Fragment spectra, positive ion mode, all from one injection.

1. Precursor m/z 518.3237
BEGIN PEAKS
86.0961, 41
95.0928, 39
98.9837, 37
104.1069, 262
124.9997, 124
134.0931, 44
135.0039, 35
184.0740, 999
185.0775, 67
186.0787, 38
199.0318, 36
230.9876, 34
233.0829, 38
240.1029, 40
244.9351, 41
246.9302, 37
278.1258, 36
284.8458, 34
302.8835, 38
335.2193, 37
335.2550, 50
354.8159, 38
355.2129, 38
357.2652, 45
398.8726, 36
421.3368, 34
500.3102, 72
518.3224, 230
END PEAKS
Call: Level 3: LPC 18:3 | C26H48NO7P | [M+H]+. Double-bond position and branching are not determined. Retention time: 370 s.
Assigned peaks: 86.0961: C5H12N+ | 104.1069: C5H14NO+ | 124.9997: C2H6O4P+ | 184.0740: C5H15NO4P+ | 500.3102: C26H47NO6P+ | 518.3224: C26H49NO7P+ precursor

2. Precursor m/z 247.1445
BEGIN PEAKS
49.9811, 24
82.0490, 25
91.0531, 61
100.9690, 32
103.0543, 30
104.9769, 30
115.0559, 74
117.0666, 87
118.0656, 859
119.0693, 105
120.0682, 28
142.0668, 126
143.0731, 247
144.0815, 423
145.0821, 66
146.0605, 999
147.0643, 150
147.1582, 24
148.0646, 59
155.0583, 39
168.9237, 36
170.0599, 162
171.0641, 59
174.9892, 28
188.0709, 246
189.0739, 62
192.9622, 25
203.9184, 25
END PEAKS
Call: The ion is C14H19N2O2+. Retention time: 109 s.
Assigned peaks: 91.0531: C7H7+ | 115.0559: C9H7+ | 117.0666: C4H9N2O2+ | 118.0656: C8H8N+ | 142.0668: C10H8N+ | 144.0815: C10H10N+ | 146.0605: C9H8NO+ | 170.0599: C11H8NO+ | 188.0709: C11H10NO2+

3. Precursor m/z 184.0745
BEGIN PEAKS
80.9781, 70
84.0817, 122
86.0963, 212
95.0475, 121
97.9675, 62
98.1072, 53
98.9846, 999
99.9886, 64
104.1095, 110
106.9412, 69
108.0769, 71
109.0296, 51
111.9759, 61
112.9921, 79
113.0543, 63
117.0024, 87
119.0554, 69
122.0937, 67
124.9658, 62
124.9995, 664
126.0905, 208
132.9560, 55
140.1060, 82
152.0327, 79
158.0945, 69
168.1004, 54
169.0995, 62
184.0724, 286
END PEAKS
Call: The ion is C5H15NO4P+. Retention time: 23 s.
Assigned peaks: 84.0817: C5H10N+ | 86.0963: C5H12N+ | 98.9846: H4O4P+ | 124.9995: C2H6O4P+ | 184.0724: C5H15NO4P+ precursor

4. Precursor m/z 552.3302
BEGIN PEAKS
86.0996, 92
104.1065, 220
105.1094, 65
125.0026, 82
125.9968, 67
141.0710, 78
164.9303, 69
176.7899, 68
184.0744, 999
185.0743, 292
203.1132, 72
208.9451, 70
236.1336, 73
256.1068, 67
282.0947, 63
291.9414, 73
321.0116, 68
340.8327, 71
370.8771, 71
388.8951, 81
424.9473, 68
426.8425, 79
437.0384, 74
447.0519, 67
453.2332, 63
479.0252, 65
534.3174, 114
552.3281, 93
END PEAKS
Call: The ion is C26H51NO9P+. Retention time: 300 s.
Assigned peaks: 104.1065: C5H14NO+ | 125.9968: CH5NO4P+ | 141.0710: C11H9+ | 534.3174: C26H49NO8P+ | 552.3281: C26H51NO9P+ precursor

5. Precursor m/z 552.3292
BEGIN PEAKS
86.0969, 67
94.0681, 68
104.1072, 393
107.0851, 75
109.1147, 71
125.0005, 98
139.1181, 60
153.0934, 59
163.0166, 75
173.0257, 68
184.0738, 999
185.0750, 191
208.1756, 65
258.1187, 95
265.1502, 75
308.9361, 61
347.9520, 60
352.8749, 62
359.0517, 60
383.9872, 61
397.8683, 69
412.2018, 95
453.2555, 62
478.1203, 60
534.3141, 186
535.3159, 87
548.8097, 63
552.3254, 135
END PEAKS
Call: The ion is C26H51NO9P+. Retention time: 295 s.
Assigned peaks: 86.0969: C5H12N+ | 104.1072: C5H14NO+ | 107.0851: C8H11+ | 125.0005: C2H6O4P+ | 184.0738: C5H15NO4P+ | 552.3254: C26H51NO9P+ precursor

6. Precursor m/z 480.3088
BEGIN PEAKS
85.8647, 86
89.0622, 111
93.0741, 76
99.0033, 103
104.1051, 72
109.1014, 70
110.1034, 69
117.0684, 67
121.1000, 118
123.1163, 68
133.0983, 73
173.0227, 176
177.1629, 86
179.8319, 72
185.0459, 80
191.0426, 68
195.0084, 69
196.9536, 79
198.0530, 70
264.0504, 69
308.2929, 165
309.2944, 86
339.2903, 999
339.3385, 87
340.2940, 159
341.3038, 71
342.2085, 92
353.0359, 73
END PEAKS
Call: LPE 18:1, C23H46NO7P, [M+H]+; lysophosphatidylethanolamine by its class-specific fragments. The chain is known only by its carbons and double bonds. Retention time: 405 s.
Assigned peaks: 109.1014: C8H13+ | 121.1000: C9H13+ | 123.1163: C9H15+ | 177.1629: C13H21+ | 198.0530: C5H13NO5P+ | 308.2929: C20H38NO+ | 339.2903: C21H39O3+ | 341.3038: C21H41O3+

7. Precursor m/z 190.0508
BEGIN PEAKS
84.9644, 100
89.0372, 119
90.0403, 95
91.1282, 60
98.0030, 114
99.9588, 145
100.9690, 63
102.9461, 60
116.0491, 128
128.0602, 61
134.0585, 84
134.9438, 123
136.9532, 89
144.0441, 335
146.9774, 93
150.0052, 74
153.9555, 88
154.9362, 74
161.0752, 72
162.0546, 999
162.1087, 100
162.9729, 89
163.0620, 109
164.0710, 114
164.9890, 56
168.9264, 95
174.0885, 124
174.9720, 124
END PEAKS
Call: Ion C10H8NO3+, likely [M+H]+ of C10H7NO3; structure open. Retention time: 118 s.
Assigned peaks: 89.0372: C7H5+ | 116.0491: C8H6N+ | 144.0441: C9H6NO+ | 162.0546: C9H8NO2+

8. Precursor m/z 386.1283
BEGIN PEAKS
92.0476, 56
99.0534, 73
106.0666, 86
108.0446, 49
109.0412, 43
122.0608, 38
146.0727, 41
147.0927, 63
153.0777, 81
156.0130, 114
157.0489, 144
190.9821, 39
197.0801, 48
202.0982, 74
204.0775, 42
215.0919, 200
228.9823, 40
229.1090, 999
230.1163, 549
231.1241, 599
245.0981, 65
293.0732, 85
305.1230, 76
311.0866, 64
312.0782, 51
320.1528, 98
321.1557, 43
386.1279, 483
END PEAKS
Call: Ion C18H20N5O3S+, likely [M+H]+ of C18H19N5O3S; structure open. Retention time: 340 s.
Chance of each structure for C18H19N5O3S [M+H]+: Nc1ccc(S(=O)(=O)Nc2nc3ccccc3nc2N2CCOCC2)cc1: 0.11 | none of these: 0.89
Assigned peaks: 106.0666: C7H8N+ | 108.0446: C6H6NO+ | 109.0412: C5H5N2O+ | 146.0727: C8H8N3+ | 147.0927: C9H11N2+ | 153.0777: C6H9N4O+ | 156.0130: C6H6NO2S+ | 202.0982: C11H12N3O+ | 204.0775: C10H10N3O2+ | 215.0919: C11H11N4O+ | 229.1090: C12H13N4O+ | 231.1241: C12H15N4O+ | 311.0866: C17H15N2O2S+ | 312.0782: C16H14N3O2S+ | 320.1528: C18H18N5O+ | 386.1279: C18H20N5O3S+ precursor

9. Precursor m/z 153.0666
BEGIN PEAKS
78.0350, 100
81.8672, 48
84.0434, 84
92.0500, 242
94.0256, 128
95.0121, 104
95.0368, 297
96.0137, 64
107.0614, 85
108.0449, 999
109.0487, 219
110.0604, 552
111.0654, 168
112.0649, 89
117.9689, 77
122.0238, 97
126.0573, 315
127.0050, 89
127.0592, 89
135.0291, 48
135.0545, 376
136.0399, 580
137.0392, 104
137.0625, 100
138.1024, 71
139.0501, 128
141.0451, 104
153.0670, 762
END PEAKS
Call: Ion C7H9N2O2+, likely [M+H]+ of C7H8N2O2; structure open. Retention time: 29 s.
Chance of each structure for C7H8N2O2 [M+H]+: N1-Methyl-2-pyridone-5-carboxamide, Cn1cc(C(N)=O)ccc1=O: 0.07 | 2-(oxazepin-3-yl)acetamide, NC(=O)CC1=NOC=CC=C1: 0.04 | none of these: 0.89
Assigned peaks: 78.0350: C5H4N+ | 84.0434: C4H6NO+ | 92.0500: C6H6N+ | 95.0121: C5H3O2+ | 107.0614: C6H7N2+ | 108.0449: C6H6NO+ | 110.0604: C6H8NO+ | 122.0238: C6H4NO2+ | 135.0545: C7H7N2O+ | 136.0399: C7H6NO2+ | 139.0501: C6H7N2O2+ | 153.0670: C7H9N2O2+ precursor

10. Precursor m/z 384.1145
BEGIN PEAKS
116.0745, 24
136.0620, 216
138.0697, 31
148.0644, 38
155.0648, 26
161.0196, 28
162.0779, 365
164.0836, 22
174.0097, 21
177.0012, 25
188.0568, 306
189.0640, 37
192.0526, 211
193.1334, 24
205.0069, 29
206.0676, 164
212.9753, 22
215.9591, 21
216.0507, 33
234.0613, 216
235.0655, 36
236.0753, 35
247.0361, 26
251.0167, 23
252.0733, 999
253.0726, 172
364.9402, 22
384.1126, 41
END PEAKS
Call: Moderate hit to S-N6-succinyladenosine, O=C(O)CC(Nc1ncnc2c1ncn2C1OC(CO)C(O)C1O)C(=O)O; C14H17N5O8 as [M+H]+. The formula is firmer than the structure. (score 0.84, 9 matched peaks). Retention time: 56 s.
Assigned peaks: 252.0733: C9H10N5O4+ | 384.1126: C14H18N5O8+ precursor

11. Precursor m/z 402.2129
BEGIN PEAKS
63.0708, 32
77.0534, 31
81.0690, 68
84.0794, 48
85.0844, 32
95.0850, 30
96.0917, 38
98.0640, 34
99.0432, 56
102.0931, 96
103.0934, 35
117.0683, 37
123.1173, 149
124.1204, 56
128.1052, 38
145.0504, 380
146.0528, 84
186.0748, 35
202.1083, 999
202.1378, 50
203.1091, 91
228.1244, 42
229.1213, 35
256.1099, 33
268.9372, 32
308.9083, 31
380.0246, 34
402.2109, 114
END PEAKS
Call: Ion C19H32NO8+, likely [M+H]+ of C19H31NO8; structure open. Retention time: 156 s.
Chance of each structure for C19H31NO8 [M+H]+: CC1(C)CC(OC(=O)CCC(=O)O)CC(C)(C)N1CCOC(=O)CCC(=O)O (in silico): 0.22 | none of these: 0.78
Assigned peaks: 81.0690: C6H9+ | 84.0794: C5H10N+ | 99.0432: C5H7O2+ | 102.0931: C5H12NO+ | 123.1173: C9H15+ | 145.0504: C6H9O4+ | 202.1083: C9H16NO4+ | 228.1244: C11H18NO4+ | 402.2109: C19H32NO8+ precursor

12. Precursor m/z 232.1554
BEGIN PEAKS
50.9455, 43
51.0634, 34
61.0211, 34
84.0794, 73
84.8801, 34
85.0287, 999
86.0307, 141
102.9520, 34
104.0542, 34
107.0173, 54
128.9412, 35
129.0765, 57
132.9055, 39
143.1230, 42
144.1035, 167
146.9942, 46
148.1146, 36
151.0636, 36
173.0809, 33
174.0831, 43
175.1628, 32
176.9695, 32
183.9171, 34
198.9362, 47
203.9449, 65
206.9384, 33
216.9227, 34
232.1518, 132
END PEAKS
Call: acylcarnitine; CAR 4:0; C11H21NO4; [M+H]+. Retention time: 55 s.
Assigned peaks: 84.0794: C5H10N+ | 85.0287: C4H5O2+ | 144.1035: C7H14NO2+

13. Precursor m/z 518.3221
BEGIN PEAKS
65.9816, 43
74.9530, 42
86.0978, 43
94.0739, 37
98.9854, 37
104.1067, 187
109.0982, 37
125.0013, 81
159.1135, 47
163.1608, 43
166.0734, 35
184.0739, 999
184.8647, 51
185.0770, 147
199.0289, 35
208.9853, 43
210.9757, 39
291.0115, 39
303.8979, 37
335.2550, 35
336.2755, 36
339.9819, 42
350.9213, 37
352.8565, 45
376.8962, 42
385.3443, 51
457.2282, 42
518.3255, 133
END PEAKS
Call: [M+H]+ of LPC 18:3, C26H48NO7P (rule-based lipid annotation). Double-bond position and branching are not determined. Retention time: 367 s.
Assigned peaks: 86.0978: C5H12N+ | 104.1067: C5H14NO+ | 125.0013: C2H6O4P+ | 184.0739: C5H15NO4P+ | 208.9853: C5H6O7P+ | 518.3255: C26H49NO7P+ precursor

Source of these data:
Organism: Homo sapiens
Mass spectrometer: maXis
Method: RPLC positive mode, maXis impact HD
Material: breast milk
Title: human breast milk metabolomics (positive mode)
Tags: breast milk, prenatal, drugs
Accession: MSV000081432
